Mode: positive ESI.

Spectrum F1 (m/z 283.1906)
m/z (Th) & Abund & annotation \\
267.159 & 11 & C15H23O4+ loss of CH4 \\
249.149 & 10 & C15H21O3+ loss of CH6O \\
191.107 & 11 &  \\
184.105 & 6 &  \\
183.102 & 100 & C10H15O3+ loss of C6H12O \\
165.091 & 28 & C10H13O2+ loss of C6H14O2 \\
151.112 & 9 & C10H15O+ loss of C6H12O3 \\
139.076 & 6 & C8H11O2+ loss of C8H16O2 \\
133.101 & 8 & C10H13+ loss of C6H14O4 \\
125.096 & 69 & C8H13O+ loss of C8H14O3 \\
125.060 & 6 & C7H9O2+ loss of C9H18O2 \\
123.081 & 10 & C8H11O+ loss of C8H16O3 \\
107.086 & 6 & C8H11+ loss of C8H16O4 \\
101.060 & 7 & C5H9O2+ loss of C11H18O2 \\
99.044 & 13 & C5H7O2+ loss of C11H20O2 \\
95.086 & 8 & C7H11+ loss of C9H16O4 \\
93.070 & 12 & C7H9+ loss of C9H18O4 \\
69.034 & 9 & C4H5O+ \\
-> Likely formula C16H26O4 ([M+H]+, ion C16H27O4+). RT = 3.6 min

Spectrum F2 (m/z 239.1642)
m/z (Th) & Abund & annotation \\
239.164 & 5 & precursor \\
181.122 & 8 & C11H17O2+ loss of C3H6O \\
163.112 & 10 & C11H15O+ loss of C3H8O2 \\
145.101 & 4 & C11H13+ loss of C3H10O3 \\
139.112 & 6 & C9H15O+ loss of C5H8O2 \\
124.084 & 9 &  \\
123.081 & 100 & C8H11O+ loss of C6H12O2 \\
121.101 & 27 & C9H13+ loss of C5H10O3 \\
111.081 & 4 & C7H11O+ loss of C7H12O2 \\
109.101 & 4 & C8H13+ loss of C6H10O3 \\
101.060 & 15 & C5H9O2+ loss of C9H14O \\
95.086 & 4 & C7H11+ loss of C7H12O3 \\
93.070 & 5 & C7H9+ loss of C7H14O3 \\
89.060 & 5 &  \\
-> Ion formula C14H23O3+; adduct and structure open. RT = 3.6 min

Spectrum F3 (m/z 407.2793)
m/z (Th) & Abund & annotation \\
389.269 & 22 & C24H37O4+ loss of H2O \\
373.222 & 86 &  \\
371.258 & 78 & C24H35O3+ loss of 2 H2O \\
355.212 & 19 &  \\
354.251 & 28 &  \\
353.247 & 100 & C24H33O2+ loss of 3 H2O \\
325.253 & 37 & C23H33O+ loss of CH6O4 \\
245.138 & 45 & C12H21O5+ loss of C12H18 \\
231.123 & 22 & C11H19O5+ loss of C13H20 \\
217.143 & 23 & C11H21O4+ loss of C13H18O \\
213.164 & 33 & C16H21+ loss of C8H18O5 \\
189.112 & 27 & C9H17O4+ \\
175.097 & 20 & C8H15O4+ \\
125.096 & 34 & C8H13O+ \\
111.081 & 31 & C7H11O+ \\
107.086 & 23 & C8H11+ \\
97.101 & 27 & C7H13+ \\
83.086 & 45 & C6H11+ \\
-> Likely formula C24H38O5 ([M+H]+, ion C24H39O5+). RT = 3.7 min.
Ranked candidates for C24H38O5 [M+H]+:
- 3-alpha-7-beta-12-keto, CC(CCC(=O)O)C1CCC2C3C(O)CC4CC(O)CCC4(C)C3CC(=O)C12C, p=18%
- 3alpha,12beta-Dihydroxy-11-oxo-5beta-cholan-24-oic Acid, CC(CCC(=O)O)C1CCC2C3CCC4CC(O)CCC4(C)C3C(=O)C(O)C12C, p=8%
- 3alpha,9alpha-Dihydroxy-11-oxo-5beta-cholan-24-oic Acid, CC(CCC(=O)O)C1CCC2C3CCC4CC(O)CCC4(C)C3(O)C(=O)CC12C, p=7%
- not listed, p=67%

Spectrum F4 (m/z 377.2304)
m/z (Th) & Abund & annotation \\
377.230 & 100 & precursor \\
359.220 & 5 & C20H32NaO4+ loss of H2O \\
262.186 & 4 &  \\
261.183 & 26 & C15H26NaO2+ loss of C5H8O3 \\
165.091 & 4 & C10H13O2+ \\
155.107 & 4 & C9H15O2+ \\
139.037 & 5 & C5H8NaO3+ \\
125.096 & 11 & C8H13O+ \\
121.101 & 5 & C9H13+ \\
109.101 & 4 & C8H13+ \\
107.086 & 6 & C8H11+ \\
99.044 & 6 & C5H7O2+ \\
97.101 & 4 & C7H13+ \\
97.065 & 5 & C6H9O+ \\
95.086 & 9 & C7H11+ \\
93.070 & 5 & C7H9+ \\
81.070 & 5 & C6H9+ \\
59.050 & 7 & C3H7O+ \\
-> Likely formula C20H34O5 ([M+Na]+, ion C20H34NaO5+). RT = 3.7 min

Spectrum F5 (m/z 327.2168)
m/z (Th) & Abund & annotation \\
291.196 & 16 & C18H27O3+ loss of 2 H2O \\
249.185 & 17 & C16H25O2+ loss of C2H6O3 \\
223.133 & 10 & C13H19O3+ loss of C5H12O2 \\
205.123 & 14 &  \\
163.112 & 27 & C11H15O+ loss of C7H16O4 \\
155.107 & 13 & C9H15O2+ loss of C9H16O3 \\
153.091 & 10 & C9H13O2+ loss of C9H18O3 \\
149.060 & 100 & C9H9O2+ loss of C9H22O3 \\
145.050 & 25 & C6H9O4+ loss of C12H22O \\
137.096 & 12 & C9H13O+ loss of C9H18O4 \\
125.096 & 11 & C8H13O+ \\
123.081 & 11 & C8H11O+ \\
109.101 & 14 & C8H13+ \\
107.086 & 11 & C8H11+ \\
99.044 & 13 & C5H7O2+ \\
95.086 & 11 & C7H11+ \\
93.070 & 15 & C7H9+ \\
71.049 & 11 & C4H7O+ \\
-> Ion formula C18H31O5+; adduct and structure open. RT = 3.7 min

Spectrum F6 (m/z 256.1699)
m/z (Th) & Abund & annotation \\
168.089 & 16 &  \\
167.086 & 100 & C13H11+ loss of C4H11NO \\
164.079 & 6 &  \\
163.075 & 45 &  \\
105.034 & 20 & C7H5O+ loss of C10H17N \\
-> Ion formula C17H22NO+; adduct and structure open. Likely class: Benzene and substituted derivatives. RT = 3.7 min

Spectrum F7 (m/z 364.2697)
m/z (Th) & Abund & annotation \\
312.226 & 7 &  \\
311.222 & 28 & C18H31O4+ loss of 2 H2O + NH3 \\
294.215 & 24 &  \\
293.211 & 100 & C18H29O3+ loss of H9NO3 \\
276.204 & 16 &  \\
275.201 & 54 & C18H27O2+ loss of H11NO4 \\
167.107 & 7 & C10H15O2+ loss of C8H23NO4 \\
153.091 & 7 & C9H13O2+ \\
149.097 & 7 & C10H13O+ \\
147.117 & 7 & C11H15+ \\
133.102 & 8 & C10H13+ \\
121.101 & 9 & C9H13+ \\
109.102 & 9 & C8H13+ \\
107.086 & 8 & C8H11+ \\
99.044 & 6 & C5H7O2+ \\
95.086 & 10 & C7H11+ \\
81.070 & 8 & C6H9+ \\
67.055 & 12 & C5H7+ \\
-> Likely formula C18H34O6 ([M+NH4]+, ion C18H38NO6+). Likely class: Fatty Acyls. RT = 3.8 min.
Ranked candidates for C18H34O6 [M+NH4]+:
- Phloionic acid, O=C(O)CCCCCCCC(O)C(O)CCCCCCCC(=O)O, p=30%
- not listed, p=70%

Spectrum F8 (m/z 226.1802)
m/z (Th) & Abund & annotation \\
226.180 & 100 & precursor \\
209.154 & 49 & C13H21O2+ loss of NH3 \\
208.170 & 18 & C13H22NO+ loss of H2O \\
180.175 & 87 & C12H22N+ loss of CH2O2 \\
163.148 & 38 & C12H19+ loss of CH5NO2 \\
149.133 & 26 & C11H17+ loss of C2H7NO2 \\
123.081 & 24 & C8H11O+ loss of C5H13NO \\
121.101 & 31 & C9H13+ loss of C4H11NO2 \\
109.101 & 31 & C8H13+ loss of C5H11NO2 \\
107.086 & 35 & C8H11+ loss of C5H13NO2 \\
97.101 & 22 & C7H13+ loss of C6H11NO2 \\
95.086 & 31 & C7H11+ loss of C6H13NO2 \\
93.070 & 18 & C7H9+ loss of C6H15NO2 \\
90.977 & 51 &  \\
83.086 & 29 & C6H11+ loss of C7H13NO2 \\
81.070 & 37 & C6H9+ loss of C7H15NO2 \\
69.070 & 20 & C5H9+ loss of C8H15NO2 \\
57.070 & 15 & C4H9+ loss of C9H15NO2 \\
-> Ion formula C13H24NO2+; adduct and structure open. RT = 3.8 min

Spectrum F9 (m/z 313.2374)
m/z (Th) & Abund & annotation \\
295.227 & 43 & C18H31O3+ loss of H2O \\
277.216 & 84 & C18H29O2+ loss of 2 H2O \\
173.117 & 53 & C9H17O3+ loss of C9H16O \\
149.133 & 56 & C11H17+ loss of C7H16O4 \\
149.060 & 65 & C9H9O2+ loss of C9H24O2 \\
147.117 & 41 & C11H15+ loss of C7H18O4 \\
135.117 & 43 & C10H15+ loss of C8H18O4 \\
128.144 & 62 &  \\
125.096 & 43 & C8H13O+ loss of C10H20O3 \\
121.101 & 54 & C9H13+ loss of C9H20O4 \\
111.081 & 45 & C7H11O+ \\
109.101 & 94 & C8H13+ \\
107.086 & 52 & C8H11+ \\
95.086 & 74 & C7H11+ \\
93.070 & 79 & C7H9+ \\
81.070 & 100 & C6H9+ \\
69.070 & 43 & C5H9+ \\
67.055 & 76 & C5H7+ \\
-> Ion formula C18H33O4+; adduct and structure open. RT = 3.9 min

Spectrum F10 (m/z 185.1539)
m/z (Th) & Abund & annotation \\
167.143 & 36 & C11H19O+ loss of H2O \\
150.136 & 14 &  \\
149.133 & 100 & C11H17+ loss of 2 H2O \\
123.117 & 17 & C9H15+ loss of C2H6O2 \\
121.101 & 29 & C9H13+ loss of C2H8O2 \\
111.081 & 19 & C7H11O+ loss of C4H10O \\
109.101 & 33 & C8H13+ loss of C3H8O2 \\
107.086 & 41 & C8H11+ loss of C3H10O2 \\
97.101 & 14 & C7H13+ loss of C4H8O2 \\
97.065 & 24 & C6H9O+ loss of C5H12O \\
95.086 & 21 & C7H11+ loss of C4H10O2 \\
93.070 & 43 & C7H9+ loss of C4H12O2 \\
83.086 & 68 & C6H11+ loss of C5H10O2 \\
81.070 & 31 & C6H9+ loss of C5H12O2 \\
69.070 & 63 & C5H9+ loss of C6H12O2 \\
67.055 & 17 & C5H7+ loss of C6H14O2 \\
57.070 & 18 & C4H9+ loss of C7H12O2 \\
55.055 & 20 & C4H7+ loss of C7H14O2 \\
-> Ion formula C11H21O2+; adduct and structure open. RT = 3.9 min

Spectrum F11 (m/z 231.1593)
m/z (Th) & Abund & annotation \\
185.154 & 38 & C11H21O2+ loss of CH2O2 \\
168.146 & 12 &  \\
167.143 & 100 & C11H19O+ loss of CH2O2 + H2O \\
150.136 & 12 &  \\
149.133 & 97 & C11H17+ loss of CH6O4 \\
125.096 & 6 & C8H13O+ loss of C4H10O3 \\
121.101 & 15 & C9H13+ loss of C3H10O4 \\
111.081 & 12 & C7H11O+ loss of C5H12O3 \\
109.101 & 15 & C8H13+ loss of C4H10O4 \\
107.086 & 14 & C8H11+ loss of C4H12O4 \\
97.065 & 17 & C6H9O+ loss of C6H14O3 \\
95.086 & 11 & C7H11+ loss of C5H12O4 \\
93.070 & 15 & C7H9+ loss of C5H14O4 \\
86.096 & 7 &  \\
83.086 & 19 & C6H11+ loss of C6H12O4 \\
81.070 & 15 & C6H9+ loss of C6H14O4 \\
71.049 & 8 & C4H7O+ loss of C8H16O3 \\
69.070 & 16 & C5H9+ loss of C7H14O4 \\
-> Ion formula C12H23O4+; adduct and structure open. RT = 3.9 min

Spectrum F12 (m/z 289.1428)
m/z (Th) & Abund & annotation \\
289.143 & 28 & precursor \\
273.185 & 27 &  \\
229.122 & 13 & C15H17O2+ loss of C2H4O2 \\
175.076 & 100 & C11H11O2+ loss of C6H10O2 \\
137.060 & 25 & C8H9O2+ loss of C9H12O2 \\
131.061 & 52 &  \\
121.101 & 15 & C9H13+ loss of C8H8O4 \\
119.086 & 14 & C9H11+ loss of C8H10O4 \\
109.101 & 32 & C8H13+ loss of C9H8O4 \\
99.044 & 15 & C5H7O2+ loss of C12H14O2 \\
97.101 & 15 & C7H13+ loss of C10H8O4 \\
97.065 & 13 & C6H9O+ loss of C11H12O3 \\
95.085 & 21 & C7H11+ loss of C10H10O4 \\
93.070 & 13 & C7H9+ loss of C10H12O4 \\
90.977 & 46 &  \\
83.086 & 15 & C6H11+ \\
81.070 & 21 & C6H9+ \\
69.070 & 16 & C5H9+ \\
-> Ion formula C17H21O4+; adduct and structure open. RT = 4.0 min

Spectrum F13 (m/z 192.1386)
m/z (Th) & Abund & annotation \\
192.139 & 75 & precursor \\
120.053 & 9 &  \\
119.049 & 100 & C8H7O+ loss of C4H11N \\
100.076 & 6 & C5H10NO+ loss of C7H8 \\
-> DEET, C12H17NO, [M+H]+, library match (level 2). SMILES CCN(CC)C(=O)c1cccc(C)c1. RT = 4.0 min

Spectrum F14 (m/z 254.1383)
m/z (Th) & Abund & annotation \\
214.120 & 5 &  \\
167.086 & 40 &  \\
164.079 & 11 &  \\
163.075 & 100 & C10H11O2+ loss of C3H9NO2 \\
150.063 & 9 &  \\
149.060 & 25 & C9H9O2+ loss of C4H11NO2 \\
115.076 & 16 & C6H11O2+ loss of C7H9NO2 \\
106.037 & 5 &  \\
105.034 & 54 & C7H5O+ loss of C6H15NO3 \\
97.065 & 6 & C6H9O+ loss of C7H11NO3 \\
87.044 & 13 & C4H7O2+ loss of C9H13NO2 \\
-> Likely formula C13H16O4 ([M+NH4]+, ion C13H20NO4+). RT = 4.0 min

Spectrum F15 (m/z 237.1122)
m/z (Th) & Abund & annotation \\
192.139 & 6 &  \\
164.079 & 4 &  \\
163.075 & 70 & C10H11O2+ loss of C3H6O2 \\
115.076 & 8 & C6H11O2+ loss of C7H6O2 \\
106.037 & 4 &  \\
105.034 & 100 & C7H5O+ loss of C6H12O3 \\
97.065 & 4 & C6H9O+ loss of C7H8O3 \\
59.050 & 18 & C3H7O+ loss of C10H10O3 \\
-> Likely formula C13H16O4 ([M+H]+, ion C13H17O4+). Likely class: Benzene and substituted derivatives. RT = 4.0 min

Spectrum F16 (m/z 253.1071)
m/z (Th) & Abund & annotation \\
163.075 & 90 & C10H11O2+ loss of C3H6O3 \\
159.117 & 6 &  \\
150.063 & 11 &  \\
149.060 & 100 & C9H9O2+ loss of C4H8O3 \\
137.133 & 4 & C10H17+ loss of C3O5 \\
133.102 & 5 & C10H13+ loss of C3H4O5 \\
123.081 & 5 & C8H11O+ loss of C5H6O4 \\
115.076 & 26 & C6H11O2+ loss of C7H6O3 \\
113.060 & 4 & C6H9O2+ loss of C7H8O3 \\
107.086 & 6 & C8H11+ loss of C5H6O5 \\
105.034 & 71 & C7H5O+ loss of C6H12O4 \\
97.065 & 8 & C6H9O+ loss of C7H8O4 \\
95.086 & 8 & C7H11+ loss of C6H6O5 \\
87.044 & 39 & C4H7O2+ loss of C9H10O3 \\
81.070 & 5 & C6H9+ loss of C7H8O5 \\
-> Likely formula C13H16O5 ([M+H]+, ion C13H17O5+). RT = 4.0 min

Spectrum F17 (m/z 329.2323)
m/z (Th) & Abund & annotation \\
295.227 & 68 &  \\
293.211 & 100 &  \\
277.216 & 74 &  \\
211.133 & 48 &  \\
157.122 & 80 & C9H17O2+ loss of C9H16O3 \\
155.107 & 46 & C9H15O2+ loss of C9H18O3 \\
139.112 & 85 &  \\
125.096 & 37 & C8H13O+ \\
121.101 & 58 & C9H13+ \\
109.101 & 61 & C8H13+ \\
99.080 & 50 & C6H11O+ \\
97.101 & 37 & C7H13+ \\
95.086 & 69 & C7H11+ \\
93.070 & 50 & C7H9+ \\
83.086 & 46 & C6H11+ \\
81.070 & 54 & C6H9+ \\
71.086 & 51 & C5H11+ \\
67.055 & 41 & C5H7+ \\
-> Level 3: related to FA 18:3;O, with +H2O2 (+34.0055 Da). (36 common, 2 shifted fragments) Formula C18H32O5, [M+H]+. The scaffold is a hypothesis. RT = 4.1 min

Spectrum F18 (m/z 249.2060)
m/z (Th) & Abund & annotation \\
115.112 & 4 & C7H15O+ loss of C6H14O3 \\
59.050 & 100 & C3H7O+ loss of C10H22O3 \\
57.070 & 14 & C4H9+ loss of C9H20O4 \\
-> Likely formula C13H28O4 ([M+H]+, ion C13H29O4+). Likely class: Organooxygen compounds. RT = 4.1 min.
Ranked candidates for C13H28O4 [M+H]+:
- Tri(propylene glycol) butyl ether, CCCCOCC(C)OCC(C)OCC(C)O, p=11%
- 2-[2-(2-butoxypropoxy)propoxy]propan-1-ol, CCCCOC(C)COC(C)COC(C)CO, p=4%
- 3-[3-(3-butoxypropoxy)propoxy]propan-1-ol, CCCCOCCCOCCCOCCCO, p=3%
- not listed, p=82%

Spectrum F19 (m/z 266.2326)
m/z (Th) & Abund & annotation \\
250.178 & 15 &  \\
173.154 & 11 & C10H21O2+ loss of C3H11NO2 \\
117.091 & 6 & C6H13O2+ loss of C7H19NO2 \\
115.112 & 10 & C7H15O+ loss of C6H17NO3 \\
59.050 & 100 & C3H7O+ \\
57.070 & 12 & C4H9+ \\
-> Likely formula C13H28O4 ([M+NH4]+, ion C13H32NO4+). RT = 4.1 min.
Ranked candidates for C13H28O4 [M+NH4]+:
- 3-[3-(3-butoxypropoxy)propoxy]propan-1-ol, CCCCOCCCOCCCOCCCO, p=7%
- Tri(propylene glycol) butyl ether, CCCCOCC(C)OCC(C)OCC(C)O, p=3%
- not listed, p=90%

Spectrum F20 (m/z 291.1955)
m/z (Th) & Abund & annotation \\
277.216 & 43 &  \\
275.200 & 28 &  \\
171.138 & 100 & C10H19O2+ loss of C8H8O \\
151.112 & 42 & C10H15O+ loss of C8H12O2 \\
147.117 & 23 & C11H15+ loss of C7H12O3 \\
133.101 & 23 & C10H13+ loss of C8H14O3 \\
131.086 & 22 & C10H11+ loss of C8H16O3 \\
125.096 & 25 & C8H13O+ loss of C10H14O2 \\
123.081 & 27 & C8H11O+ loss of C10H16O2 \\
121.101 & 24 & C9H13+ loss of C9H14O3 \\
119.086 & 28 & C9H11+ loss of C9H16O3 \\
109.101 & 27 & C8H13+ loss of C10H14O3 \\
107.086 & 40 & C8H11+ loss of C10H16O3 \\
95.086 & 48 & C7H11+ loss of C11H16O3 \\
93.070 & 31 & C7H9+ loss of C11H18O3 \\
90.977 & 40 &  \\
81.070 & 35 & C6H9+ \\
67.055 & 26 & C5H7+ \\
-> Ion formula C18H27O3+; adduct and structure open. RT = 4.2 min

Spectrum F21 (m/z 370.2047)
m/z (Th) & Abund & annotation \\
370.205 & 66 & precursor \\
325.204 & 15 &  \\
324.199 & 62 & C18H30NO2S+ loss of CH2O2 \\
310.183 & 78 & C17H28NO2S+ loss of C2H4O2 \\
264.179 & 20 & C16H26NS+ loss of C3H6O4 \\
149.096 & 18 & C10H13O+ \\
145.102 & 15 & C11H13+ \\
132.012 & 100 & C4H6NO2S+ \\
121.101 & 15 & C9H13+ \\
119.086 & 22 & C9H11+ \\
116.071 & 33 & C5H10NO2+ \\
109.101 & 19 & C8H13+ \\
107.086 & 14 & C8H11+ \\
95.086 & 16 & C7H11+ \\
93.070 & 18 & C7H9+ \\
91.054 & 14 & C7H7+ \\
88.039 & 14 & C3H6NO2+ \\
81.070 & 30 & C6H9+ \\
-> Likely formula C19H31NO4S ([M+H]+, ion C19H32NO4S+). RT = 4.2 min

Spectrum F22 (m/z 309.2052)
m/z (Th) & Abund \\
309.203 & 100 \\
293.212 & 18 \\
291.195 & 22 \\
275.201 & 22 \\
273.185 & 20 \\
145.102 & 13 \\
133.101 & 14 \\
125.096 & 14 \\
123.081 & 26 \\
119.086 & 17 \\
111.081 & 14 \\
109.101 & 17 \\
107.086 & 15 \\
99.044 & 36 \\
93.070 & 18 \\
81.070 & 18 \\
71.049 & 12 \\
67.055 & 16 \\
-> Unassigned. RT = 4.3 min

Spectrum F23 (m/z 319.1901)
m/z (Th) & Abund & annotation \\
319.190 & 8 & precursor \\
302.183 & 5 &  \\
301.216 & 5 &  \\
301.180 & 23 & C19H25O3+ loss of H2O \\
284.173 & 6 &  \\
283.169 & 19 & C19H23O2+ loss of 2 H2O \\
273.148 & 5 & C17H21O3+ loss of C2H6O \\
203.107 & 21 & C13H15O2+ loss of C6H12O2 \\
189.091 & 9 & C12H13O2+ loss of C7H14O2 \\
177.091 & 10 & C11H13O2+ loss of C8H14O2 \\
166.094 & 13 &  \\
165.091 & 100 & C10H13O2+ loss of C9H14O2 \\
149.096 & 11 & C10H13O+ loss of C9H14O3 \\
137.096 & 6 & C9H13O+ loss of C10H14O3 \\
125.096 & 7 & C8H13O+ loss of C11H14O3 \\
113.060 & 6 & C6H9O2+ \\
95.086 & 6 & C7H11+ \\
93.070 & 7 & C7H9+ \\
-> Ion formula C19H27O4+; adduct and structure open. RT = 4.3 min

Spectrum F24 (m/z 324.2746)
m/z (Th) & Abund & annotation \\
307.247 & 8 & C16H35O5+ loss of NH3 \\
289.180 & 6 &  \\
173.154 & 14 & C10H21O2+ loss of C6H17NO3 \\
123.081 & 6 & C8H11O+ \\
117.091 & 11 & C6H13O2+ \\
115.112 & 12 & C7H15O+ \\
59.050 & 100 & C3H7O+ \\
57.070 & 10 & C4H9+ \\
-> Likely formula C16H34O5 ([M+NH4]+, ion C16H38NO5+). RT = 4.5 min.
Ranked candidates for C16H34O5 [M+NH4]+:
- 3-[3-[3-(3-butoxypropoxy)propoxy]propoxy]propan-1-ol, CCCCOCCCOCCCOCCCOCCCO, p=30%
- CCCCOCC(C)OCC(C)OCC(C)OCC(C)O, p=20%
- 2-[2-[2-(2-butoxypropoxy)propoxy]propoxy]propan-1-ol, CCCCOC(C)COC(C)COC(C)COC(C)CO, p=3%
- not listed, p=47%

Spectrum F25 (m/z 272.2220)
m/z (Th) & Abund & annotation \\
255.195 & 40 & C15H27O3+ loss of NH3 \\
238.188 & 21 &  \\
237.185 & 100 & C15H25O2+ loss of H2O + NH3 \\
219.174 & 29 & C15H23O+ loss of 2 H2O + NH3 \\
192.183 & 10 &  \\
191.180 & 46 & C14H23+ loss of CH7NO3 \\
179.143 & 11 & C12H19O+ loss of C3H11NO2 \\
177.164 & 17 & C13H21+ loss of C2H9NO3 \\
161.132 & 10 & C12H17+ loss of C3H13NO3 \\
151.112 & 12 &  \\
135.117 & 13 & C10H15+ loss of C5H15NO3 \\
121.101 & 19 & C9H13+ loss of C6H17NO3 \\
113.060 & 21 & C6H9O2+ loss of C9H21NO \\
109.101 & 46 & C8H13+ loss of C7H17NO3 \\
107.086 & 21 & C8H11+ loss of C7H19NO3 \\
95.086 & 23 & C7H11+ loss of C8H19NO3 \\
90.977 & 18 &  \\
69.070 & 12 & C5H9+ \\
-> Likely formula C15H26O3 ([M+NH4]+, ion C15H30NO3+). RT = 4.6 min

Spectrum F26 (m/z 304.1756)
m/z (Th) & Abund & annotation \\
114.063 & 6 &  \\
113.060 & 100 & C6H9O2+ loss of C8H17NO4 \\
90.977 & 10 &  \\
-> Likely formula C14H22O6 ([M+NH4]+, ion C14H26NO6+). RT = 4.7 min.
Ranked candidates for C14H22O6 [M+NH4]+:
- C=C(C)C(=O)OCCOCCOCCOC(=O)C(=C)C, p=51%
- C=C(C)C(=O)OC(C)OC(C)OC(C)OC(=O)C(=C)C, p=3%
- not listed, p=46%

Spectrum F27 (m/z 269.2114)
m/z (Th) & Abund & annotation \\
251.200 & 17 & C16H27O2+ loss of H2O \\
226.253 & 15 &  \\
141.128 & 17 & C9H17O+ loss of C7H12O2 \\
139.149 & 32 & C10H19+ loss of C6H10O3 \\
123.117 & 14 & C9H15+ loss of C7H14O3 \\
121.101 & 14 & C9H13+ loss of C7H16O3 \\
109.101 & 16 & C8H13+ loss of C8H16O3 \\
107.086 & 20 & C8H11+ loss of C8H18O3 \\
99.081 & 12 & C6H11O+ loss of C10H18O2 \\
97.101 & 13 & C7H13+ loss of C9H16O3 \\
97.065 & 14 & C6H9O+ loss of C10H20O2 \\
95.086 & 24 & C7H11+ loss of C9H18O3 \\
83.086 & 100 & C6H11+ loss of C10H18O3 \\
81.070 & 34 & C6H9+ loss of C10H20O3 \\
71.086 & 18 & C5H11+ loss of C11H18O3 \\
69.070 & 29 & C5H9+ \\
57.070 & 49 & C4H9+ \\
55.055 & 15 & C4H7+ \\
-> Likely formula C16H28O3 ([M+H]+, ion C16H29O3+). RT = 4.8 min.
Ranked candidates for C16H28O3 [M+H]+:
- (5-methyl-2-propan-2-ylcyclohexyl) 5-oxohexanoate, CC(=O)CCCC(=O)OC1CC(C)CCC1C(C)C, p=5%
- COC(C)(C)CCCC(C)CC=CC(C)=CC(=O)O, p=4%
- 6-(5-methyl-2-propan-2-ylcyclohexyl)oxyoxane-2-carbaldehyde, CC1CCC(C(C)C)C(OC2CCCC(C=O)O2)C1, p=4%
- oxan-2-yl 5-methyl-2-propan-2-ylcyclohexane-1-carboxylate, CC1CCC(C(C)C)C(C(=O)OC2CCCCO2)C1, p=3%
- not listed, p=84%

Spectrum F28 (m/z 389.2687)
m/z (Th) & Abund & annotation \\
372.261 & 18 &  \\
371.258 & 60 & C24H35O3+ loss of H2O \\
353.247 & 24 & C24H33O2+ loss of 2 H2O \\
335.237 & 11 & C24H31O+ loss of 3 H2O \\
326.256 & 26 &  \\
325.253 & 100 & C23H33O+ loss of CH2O2 + H2O \\
307.242 & 12 &  \\
213.164 & 9 & C16H21+ loss of C8H16O4 \\
211.148 & 6 & C16H19+ loss of C8H18O4 \\
199.148 & 9 & C15H19+ loss of C9H18O4 \\
165.127 & 6 & C11H17O+ \\
161.132 & 8 & C12H17+ \\
159.117 & 6 & C12H15+ \\
149.023 & 20 &  \\
148.120 & 6 &  \\
147.117 & 62 & C11H15+ \\
145.101 & 22 & C11H13+ \\
133.101 & 6 & C10H13+ \\
-> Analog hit: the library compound | CC(C=CC(=O)O)C1CCC2C3CCC4CC(O)CCC4(C)C3CC(O)C12C | [M+H-H2O]+ | delta +15.9949 | +O. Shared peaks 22, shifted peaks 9. That gives C24H37O4+. The scaffold is a hypothesis. RT = 4.8 min

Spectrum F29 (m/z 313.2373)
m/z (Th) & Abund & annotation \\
296.230 & 18 &  \\
295.227 & 100 & C18H31O3+ loss of H2O \\
279.232 & 26 &  \\
277.216 & 58 & C18H29O2+ loss of 2 H2O \\
165.127 & 26 & C11H17O+ loss of C7H16O3 \\
149.060 & 17 &  \\
133.101 & 22 & C10H13+ loss of C8H20O4 \\
125.096 & 19 & C8H13O+ loss of C10H20O3 \\
121.101 & 25 & C9H13+ loss of C9H20O4 \\
113.096 & 21 & C7H13O+ \\
109.101 & 41 & C8H13+ \\
107.086 & 22 & C8H11+ \\
97.101 & 18 & C7H13+ \\
95.086 & 35 & C7H11+ \\
93.070 & 20 & C7H9+ \\
85.101 & 21 & C6H13+ \\
81.070 & 46 & C6H9+ \\
67.055 & 32 & C5H7+ \\
-> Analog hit: FA 18:2;O3 | [M+H-H2O]+ | delta +2.0157 | +H2. 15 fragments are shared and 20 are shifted. That gives C18H33O4+. Treat the relationship as a lead only. RT = 4.8 min

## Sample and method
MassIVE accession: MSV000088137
